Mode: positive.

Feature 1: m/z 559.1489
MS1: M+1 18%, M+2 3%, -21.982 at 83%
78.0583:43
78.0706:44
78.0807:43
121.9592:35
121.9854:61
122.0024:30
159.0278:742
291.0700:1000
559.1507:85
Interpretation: Ion formula C20H24N8NaO10+; adduct and structure open. This ion alone may not settle the call. tR 7.7 min.

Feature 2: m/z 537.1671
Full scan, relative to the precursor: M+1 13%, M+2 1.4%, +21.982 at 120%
78.0441:21
78.0490:26
78.0601:61
78.0706:67
78.0796:33
78.0850:30
78.0934:27
107.8448:23
110.0352:44 = C4H4N3O+
119.0355:25
121.9408:21
121.9634:63
121.9856:94
122.0009:26
122.0116:50
137.0459:1000
269.0880:261 = C9H17O9+
487.9768:26
Interpretation: Ion formula C20H25N8O10+; adduct and structure open. tR 7.7 min.
Possible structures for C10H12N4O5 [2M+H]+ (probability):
- Inosine, O=c1nc[nH]c2c1ncn2C1OC(CO)C(O)C1O, p=0.30
- 2-(hydroxymethyl)-5-(7H-purin-6-yloxy)oxolane-3,4-diol, OCC1OC(Oc2ncnc3nc[nH]c23)C(O)C1O, p=0.04
- other, p=0.66

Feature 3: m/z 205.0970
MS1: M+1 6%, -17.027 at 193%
78.0473:82
78.0585:219
78.0699:192
78.0793:106
78.0849:86
78.0931:83
91.0547:72 = C7H7+
117.0579:54
118.0655:345 = C8H8N+
121.9561:70
121.9667:141
121.9783:107
121.9897:163
122.0075:194
144.0807:100 = C10H10N+
146.0600:485 = C9H8NO+
159.0919:56 = C10H11N2+
188.0706:1000 = C11H10NO2+
Interpretation: Ion formula C11H13N2O2+; adduct and structure open. tR 8.1 min.
Possible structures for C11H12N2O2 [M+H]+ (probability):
- Tryptophan, NC(Cc1c[nH]c2ccccc12)C(=O)O, p=0.28
- other, p=0.72

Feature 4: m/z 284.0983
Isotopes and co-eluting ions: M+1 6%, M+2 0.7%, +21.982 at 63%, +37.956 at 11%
78.0434:21
78.0524:20
78.0575:58
78.0663:51
78.0735:28
78.0781:66
78.0840:20
78.0897:31
110.0355:43 = C4H4N3O+
121.9615:57
121.9787:76
121.9925:23
122.0018:66
122.0246:23
135.0303:82
152.0568:1000
153.0408:127 = C5H5N4O2+
Interpretation: Likely formula C10H13N5O5 ([M+H]+, ion C10H14N5O5+). Likely class: Purine nucleosides. tR 9.0 min.
Possible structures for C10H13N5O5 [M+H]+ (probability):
- Guanosine, Nc1nc2c(ncn2C2OC(CO)C(O)C2O)c(=O)[nH]1, p=0.41
- other, p=0.59

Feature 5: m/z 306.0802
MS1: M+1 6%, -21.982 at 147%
78.0552:60 = C2H8NO2+
78.0654:41
78.0705:24
78.0785:67
78.0828:25
78.0912:21
121.9529:41
121.9724:37
121.9841:47
121.9982:55
122.0092:24
174.0387:1000
215.9438:20
306.0808:496 = C10H13N5NaO5+ precursor
Interpretation: Likely formula C10H13N5O5 ([M+Na]+, ion C10H13N5NaO5+). Likely class: Purine nucleosides. This ion alone may not settle the call. tR 9.0 min.

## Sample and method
Sample origin: Mus musculus
Acquired on: Thermo Q Exactive HF hybrid Orbitrap
Preparation in this study: Cell pellets extracted with 80% methanol plus amino acid standards, bead homogenized, dried, reconstituted in water; ZIC-pHILIC column, Q Exactive HF, polarity switching data-dependent acquisition.
Run details: treatment: vehicle (control); material: cultured cells; chromatography: HILIC; SeQuant ZIC- pHILIC (150 x 2.1mm, 5um); vehicle: Vehicle
Title: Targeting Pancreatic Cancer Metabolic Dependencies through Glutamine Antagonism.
